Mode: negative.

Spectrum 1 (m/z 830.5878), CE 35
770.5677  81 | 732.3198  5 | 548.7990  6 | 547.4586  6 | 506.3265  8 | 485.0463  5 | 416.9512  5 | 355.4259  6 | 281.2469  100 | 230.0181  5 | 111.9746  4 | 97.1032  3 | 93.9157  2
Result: phosphatidylcholine; PC 18:1_18:1; C44H84NO8P; [M+HCOO]-. Double-bond positions are not determined. It comes off at 7.5 min.
Assigned peaks: 281.2469 C18H33O2-; 770.5677 C43H81NO8P- (loss of C2H4O2)

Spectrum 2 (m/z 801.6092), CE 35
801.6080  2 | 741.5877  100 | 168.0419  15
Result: SM 38:2;O2, C43H85N2O6P, [M+HCOO]-; sphingomyelin by its class-specific fragments. It comes off at 7.6 min.
Assigned peaks: 168.0419 C4H11NO4P-; 741.5877 C42H82N2O6P- (loss of C2H4O2); 801.6080 precursor

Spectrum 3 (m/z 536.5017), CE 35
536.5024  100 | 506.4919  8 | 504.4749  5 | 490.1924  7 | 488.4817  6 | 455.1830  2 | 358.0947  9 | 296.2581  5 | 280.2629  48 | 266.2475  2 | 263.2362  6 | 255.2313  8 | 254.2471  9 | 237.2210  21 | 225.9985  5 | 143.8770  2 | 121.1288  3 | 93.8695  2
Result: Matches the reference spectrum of Cer 34:1;O2: C34H67NO3, ion [M-H]-. It comes off at 7.7 min.
Assigned peaks: 237.2210 C16H29O-; 254.2471 C16H32NO-; 255.2313 C16H31O2-; 263.2362 C18H31O-; 280.2629 C18H34NO-; 296.2581 C18H34NO2-; 488.4817 C33H62NO- (loss of CH4O2); 504.4749 C33H62NO2- (loss of CH4O); 506.4919 C33H64NO2- (loss of CH2O); 536.5024 precursor

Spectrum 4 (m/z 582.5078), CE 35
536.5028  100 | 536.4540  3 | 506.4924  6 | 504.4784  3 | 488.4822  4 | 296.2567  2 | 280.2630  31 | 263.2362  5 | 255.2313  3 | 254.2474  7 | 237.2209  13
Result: The ion is C35H68NO5-. It comes off at 7.8 min.
Assigned peaks: 237.2209 C16H29O-; 254.2474 C16H32NO-; 263.2362 C18H31O-; 280.2630 C18H34NO-; 506.4924 C33H64NO2- (loss of C2H4O3); 536.5028 C34H66NO3- (loss of CH2O2)

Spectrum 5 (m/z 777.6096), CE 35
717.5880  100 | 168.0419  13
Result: SM 36:0;O2, C41H85N2O6P, [M+HCOO]-; sphingomyelin by its class-specific fragments. It comes off at 7.8 min.
Assigned peaks: 168.0419 C4H11NO4P-; 717.5880 C40H82N2O6P- (loss of C2H4O2)

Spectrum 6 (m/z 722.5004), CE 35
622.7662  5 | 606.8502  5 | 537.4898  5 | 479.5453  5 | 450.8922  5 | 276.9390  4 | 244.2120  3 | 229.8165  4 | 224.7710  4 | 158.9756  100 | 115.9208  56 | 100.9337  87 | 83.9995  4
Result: No confident match or formula. It comes off at 7.8 min.

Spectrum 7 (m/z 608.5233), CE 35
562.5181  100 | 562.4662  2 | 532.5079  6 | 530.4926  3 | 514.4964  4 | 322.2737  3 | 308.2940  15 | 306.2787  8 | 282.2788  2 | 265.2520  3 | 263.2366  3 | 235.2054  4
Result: The ion is C37H70NO5-. It comes off at 7.8 min.
Assigned peaks: 235.2054 C16H27O-; 306.2787 C20H36NO-; 308.2940 C20H38NO-; 532.5079 C35H66NO2- (loss of C2H4O3); 562.5181 C36H68NO3- (loss of CH2O2)

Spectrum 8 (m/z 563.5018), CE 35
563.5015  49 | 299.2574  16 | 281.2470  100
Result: The ion is C36H67O4-. It comes off at 7.9 min.
Assigned peaks: 281.2470 C18H33O2-; 299.2574 C18H35O3-; 563.5015 precursor

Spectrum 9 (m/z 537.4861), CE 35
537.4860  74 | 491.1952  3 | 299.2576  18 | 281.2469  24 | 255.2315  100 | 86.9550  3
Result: The ion is C34H65O4-. It comes off at 7.9 min.
Assigned peaks: 255.2315 C16H31O2-; 281.2469 C18H33O2-; 299.2576 C18H35O3-; 537.4860 precursor

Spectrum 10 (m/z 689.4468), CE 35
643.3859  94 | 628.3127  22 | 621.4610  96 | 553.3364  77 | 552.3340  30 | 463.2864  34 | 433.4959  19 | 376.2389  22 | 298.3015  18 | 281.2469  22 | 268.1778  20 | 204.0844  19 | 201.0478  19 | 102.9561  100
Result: Unknown. It comes off at 7.9 min.

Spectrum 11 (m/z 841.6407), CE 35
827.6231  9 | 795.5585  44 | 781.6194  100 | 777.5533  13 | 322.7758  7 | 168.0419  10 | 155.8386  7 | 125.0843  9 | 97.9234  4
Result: The ion is C47H90N2O8P-. It comes off at 7.9 min.
Assigned peaks: 168.0419 C4H11NO4P-; 781.6194 C45H86N2O6P- (loss of C2H4O2); 827.6231 C46H88N2O8P- (loss of CH2)

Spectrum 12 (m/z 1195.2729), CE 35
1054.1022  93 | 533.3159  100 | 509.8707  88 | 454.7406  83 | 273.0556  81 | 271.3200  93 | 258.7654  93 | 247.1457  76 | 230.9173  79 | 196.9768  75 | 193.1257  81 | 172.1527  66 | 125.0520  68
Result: No confident match or formula. It comes off at 8.1 min.

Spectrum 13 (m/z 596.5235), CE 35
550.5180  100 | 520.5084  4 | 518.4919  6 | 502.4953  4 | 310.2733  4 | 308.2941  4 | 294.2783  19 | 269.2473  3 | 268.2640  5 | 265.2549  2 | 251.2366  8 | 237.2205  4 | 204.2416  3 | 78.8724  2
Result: Level 3: C35H69NO3 | [M+HCOO]- | Cer 35:1;O2 or isomer. It comes off at 8.2 min.
Assigned peaks: 237.2205 C16H29O-; 251.2366 C17H31O-; 268.2640 C17H34NO-; 269.2473 C17H33O2-; 294.2783 C19H36NO-; 502.4953 C34H64NO- (loss of C2H6O4); 550.5180 C35H68NO3- (loss of CH2O2)

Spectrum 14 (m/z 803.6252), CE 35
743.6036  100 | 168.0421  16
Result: [M+HCOO]- of SM 38:1;O2, C43H87N2O6P. It comes off at 8.3 min.
Assigned peaks: 168.0421 C4H11NO4P-; 743.6036 C42H84N2O6P- (loss of C2H4O2)

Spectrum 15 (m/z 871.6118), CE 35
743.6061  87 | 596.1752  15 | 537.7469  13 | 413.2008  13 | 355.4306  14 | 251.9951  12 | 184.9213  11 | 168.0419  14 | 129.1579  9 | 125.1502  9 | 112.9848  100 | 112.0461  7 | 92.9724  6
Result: The ion is C45H89N2NaO10P-. This ion alone may not settle the call. It comes off at 8.3 min.
Assigned peaks: 112.9848 C2H2NaO4-

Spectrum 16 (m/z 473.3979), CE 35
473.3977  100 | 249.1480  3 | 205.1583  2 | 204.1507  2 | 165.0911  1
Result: Likely formula C31H54O3 ([M-H]-, ion C31H53O3-). Likely class: Benzene and substituted derivatives. It comes off at 8.3 min.
Ranked candidates for C31H54O3 [M-H]-: 46% hexadecyl 3,5-ditert-butyl-4-hydroxybenzoate, CCCCCCCCCCCCCCCCOC(=O)c1cc(C(C)(C)C)c(O)c(C(C)(C)C)c1; 12% hexadecyl 3,5-dibutyl-4-hydroxybenzoate, CCCCCCCCCCCCCCCCOC(=O)c1cc(CCCC)c(O)c(CCCC)c1; 4% hexadecyl 4-hydroxy-3,5-bis(2-methylpropyl)benzoate, CCCCCCCCCCCCCCCCOC(=O)c1cc(CC(C)C)c(O)c(CC(C)C)c1; 38% something else
Assigned peaks: 165.0911 C10H13O2-; 205.1583 C14H21O-; 249.1480 C15H21O3-; 473.3977 precursor

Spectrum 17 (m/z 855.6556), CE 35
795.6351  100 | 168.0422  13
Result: Likely formula C47H91N2O6P ([M+HCOO]-, ion C48H92N2O8P-). Likely class: Sphingolipids. It comes off at 8.3 min.
Assigned peaks: 168.0422 C4H11NO4P-; 795.6351 C46H88N2O6P- (loss of C2H4O2)

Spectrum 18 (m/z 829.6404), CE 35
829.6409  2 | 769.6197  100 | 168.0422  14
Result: [M+HCOO]- of SM 40:2;O2, C45H89N2O6P. It comes off at 8.4 min.
Assigned peaks: 168.0422 C4H11NO4P-; 769.6197 C44H86N2O6P- (loss of C2H4O2); 829.6409 precursor

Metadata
Organism: Homo sapiens
Acquired on: Obitrap ID-X Tribrid
Material: tibial bone
Method: HILIC, negative ESI, metabolomics
Time: 790 days post-mortem
Clinical group: deceased body donor
Decomposition stage: Skeletonised
Project: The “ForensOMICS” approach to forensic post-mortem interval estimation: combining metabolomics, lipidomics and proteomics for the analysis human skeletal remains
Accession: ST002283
